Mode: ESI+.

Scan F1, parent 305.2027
305.2003 | 100% = C21H25N2+ (precursor); 105.0693 | 16% = C8H9+; 201.1376 | 3% = C13H17N2+; 303.1836 | 2%; 264.1584 | 1%; 106.0729 | 1%
ID: Ion formula C21H25N2+; adduct and structure open. RT 12.8 min.

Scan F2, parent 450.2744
432.2604 | 100% = C22H34N5O4+; 99.0914 | 32% = C5H11N2+; 433.2632 | 26%; 450.2710 | 24% = C22H36N5O5+ (precursor); 264.1592 | 18% = C15H22NO3+; 390.2383 | 17% = C21H32N3O4+; 141.1134 | 6% = C6H13N4+; 391.2410 | 4%; 142.0974 | 3%; 292.1541 | 3%; 434.2660 | 3%; 265.1626 | 2%
ID: C22H36N5O5+; most likely C22H35N5O5 as [M+H]+. No structure assigned. RT 10.1 min.
Ranked candidates for C22H35N5O5 [M+H]+: 0.15 Nostosin A, CCC(C)C(NC(=O)C(O)CCc1ccc(O)cc1)C(=O)NC(C=O)CCCNC(=N)N; 0.12 CCC(C)C(NC(=O)C(O)CCc1ccc(O)cc1)C(=O)NC1CCCN(C(=N)N)C1O; 0.73 something else

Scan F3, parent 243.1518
105.0694 | 100% = C8H9+; 243.1492 | 53% = C15H19N2O+ (precursor); 139.0865 | 35% = C7H11N2O+; 106.0728 | 10%; 103.0540 | 4% = C8H7+; 122.0589 | 3%; 140.0885 | 2%
ID: Ion formula C15H19N2O+; adduct and structure open. RT 15.1 min.

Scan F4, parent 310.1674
132.1018 | 100% = C6H14NO2+; 107.0487 | 36% = C7H7O+; 86.0963 | 27% = C5H12N+; 264.1591 | 19% = C15H22NO3+; 133.1047 | 8%; 105.0692 | 7% = C8H9+; 133.0645 | 5% = C9H9O+; 265.1616 | 4%; 108.0521 | 3%; 87.0993 | 3%
ID: Ion formula C16H24NO5+; adduct and structure open. Class: Carboxylic acids and derivatives. RT 14.5 min.

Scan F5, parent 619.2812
150.0917 | 100% = C9H12NO+; 107.0480 | 25% = C5H5N3+•; 120.0810 | 23% = C8H10N+; 297.1585 | 15% = C18H21N2O2+; 223.1085 | 13% = C11H15N2O3+; 220.0965 | 7% = C12H14NO3+; 151.0938 | 7%; 184.0740 | 6%; 325.1559 | 5% = C19H21N2O3+; 346.1638 | 5% = C19H24NO5+; 397.1755 | 5% = C22H25N2O5+; 133.0646 | 4% = C9H9O+; 104.1063 | 4%
ID: C33H39N4O8+; most likely C33H38N4O8 as [M+H]+. No structure assigned. Class: Polypeptides. RT 16.2 min.

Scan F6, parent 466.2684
466.2658 | 100% = C22H36N5O6+ (precursor); 175.1188 | 50% = C6H15N4O2+; 264.1590 | 34% = C15H22NO3+; 158.0923 | 13% = C6H12N3O2+; 292.1538 | 7% = C16H22NO4+; 265.1622 | 5%; 116.0702 | 4% = C5H10NO2+; 112.0869 | 4% = C5H10N3+; 176.1213 | 4%; 115.0867 | 2% = C5H11N2O+; 271.1766 | 2% = C12H23N4O3+; 130.0967 | 2%; 86.0954 | 2%; 133.0962 | 1%
ID: C22H36N5O6+; most likely C22H35N5O6 as [M+H]+. No structure assigned. Class: Polypeptides. RT 9.7 min.
Ranked candidates for C22H35N5O6 [M+H]+: 0.07 CCC(C)C(NC(=O)C(O)CCc1ccc(O)cc1)C(=O)NC(CCCN=C(N)N)C(=O)O (in silico); 0.03 CC(C)CC(NC(=O)C(O)CCc1ccc(O)cc1)C(=O)NC(CCCN=C(N)N)C(=O)O (in silico); 0.90 something else

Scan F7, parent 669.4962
326.2434 | 100% = C17H32N3O3+; 213.1597 | 85% = C11H21N2O2+; 227.1752 | 37% = C12H23N2O2+; 439.3278 | 30% = C23H43N4O4+; 185.1651 | 20% = C10H21N2O+; 340.2598 | 19% = C18H34N3O3+; 199.1812 | 19% = C11H23N2O+; 327.2476 | 17%; 231.1702 | 14% = C11H23N2O3+; 411.3325 | 13% = C22H43N4O3+; 312.2292 | 10%; 440.3310 | 9%; 214.1616 | 9%; 281.2220 | 9% = C16H29N2O2+
ID: C34H65N6O7+; most likely C34H64N6O7 as [M+H]+. No structure assigned. RT 15.8 min.

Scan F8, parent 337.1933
337.1902 | 100% = C21H25N2O2+ (precursor); 105.0691 | 27% = C8H9+; 215.1176 | 5% = C13H15N2O+; 262.1819 | 3%; 137.0454 | 2%; 106.0719 | 2%; 129.1015 | 2% = C6H13N2O+
ID: Ion formula C21H25N2O2+; adduct and structure open. RT 10.2 min.

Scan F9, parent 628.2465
204.0860 | 100% = C8H14NO5+; 186.0758 | 89% = C8H12NO4+; 129.0541 | 52% = C6H9O3+; 126.0542 | 44% = C6H8NO2+; 138.0542 | 40% = C7H8NO2+; 144.0651 | 30% = C6H10NO3+; 147.0647 | 28% = C6H11O4+; 168.0654 | 26% = C8H10NO3+; 85.0283 | 10% = C4H5O2+; 205.0899 | 8%; 111.0427 | 7%; 187.0784 | 6%; 336.1258 | 5%; 127.0391 | 5% = C6H7O3+
ID: Ion formula C25H42NO17+; adduct and structure open. Class: Organooxygen compounds. RT 11.2 min.

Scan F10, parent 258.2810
258.2793 | 100% = C16H36NO+ (precursor); 240.2687 | 12% = C16H34N+; 181.1222 | 5%; 225.0424 | 3%; 105.0696 | 3%
ID: Ion formula C16H36NO+; adduct and structure open. RT 19.7 min.
Ranked candidates for C16H35NO [M+H]+: 0.24 16-aminohexadecan-1-ol, NCCCCCCCCCCCCCCCCO; 0.05 1-aminohexadecan-2-ol, CCCCCCCCCCCCCCC(O)CN; 0.71 something else

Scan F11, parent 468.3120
184.0737 | 100% = C5H15NO4P+; 104.1069 | 54% = C5H14NO+; 468.3089 | 19% = C22H47NO7P+ (precursor); 450.2982 | 6% = C22H45NO6P+; 185.0768 | 5%; 285.2426 | 4% = C17H33O3+; 105.1101 | 3%; 258.1102 | 3%; 124.9998 | 2%
ID: [M+H]+ of LPC 14:0, C22H46NO7P (rule-based lipid annotation). RT 23.5 min.

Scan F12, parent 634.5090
319.1542 | 100% = C18H23O5+; 354.3350 | 21% = C22H44NO2+; 320.1573 | 17%; 337.1637 | 14% = C18H25O6+; 193.0127 | 6% = C9H5O5+; 590.5535 | 5%; 280.2640 | 4%
ID: Ion formula C38H68NO6+; adduct and structure open. Class: Benzene and substituted derivatives. RT 31.0 min.

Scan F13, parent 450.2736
432.2602 | 100% = C22H34N5O4+; 99.0912 | 37% = C5H11N2+; 450.2704 | 25% = C22H36N5O5+ (precursor); 433.2627 | 23%; 264.1588 | 18% = C15H22NO3+; 390.2381 | 17% = C21H32N3O4+; 141.1134 | 7% = C6H13N4+; 142.0973 | 4%; 391.2407 | 4%; 292.1535 | 4%; 265.1626 | 3%; 434.2654 | 3%; 100.0750 | 2%
ID: C22H36N5O5+; most likely C22H35N5O5 as [M+H]+. No structure assigned. RT 9.7 min.
Ranked candidates for C22H35N5O5 [M+H]+: 0.15 Nostosin A, CCC(C)C(NC(=O)C(O)CCc1ccc(O)cc1)C(=O)NC(C=O)CCCNC(=N)N; 0.12 CCC(C)C(NC(=O)C(O)CCc1ccc(O)cc1)C(=O)NC1CCCN(C(=N)N)C1O; 0.73 something else

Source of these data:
Source given for the study: freshwater phytoplankton environmental sample
Mass spectrometer: impact
Preparation in this study: Freeze-dried plankton biomass (~20 mg) ground and extracted 3x with 75% MeOH, evaporated, dissolved in DMSO (4 mg/mL). UHPLC C18 Kinetex column, water/acetonitrile with 0.1% formic acid, Bruker Impact HD ESI-QTOF MS/MS.
Sample metadata: material: plankton net biomass from pond surface water; method: C18 reversed-phase, ESI positive, Bruker Impact HD QTOF; setting: eutrophic fishpond; extract: 75% methanol in water
Study: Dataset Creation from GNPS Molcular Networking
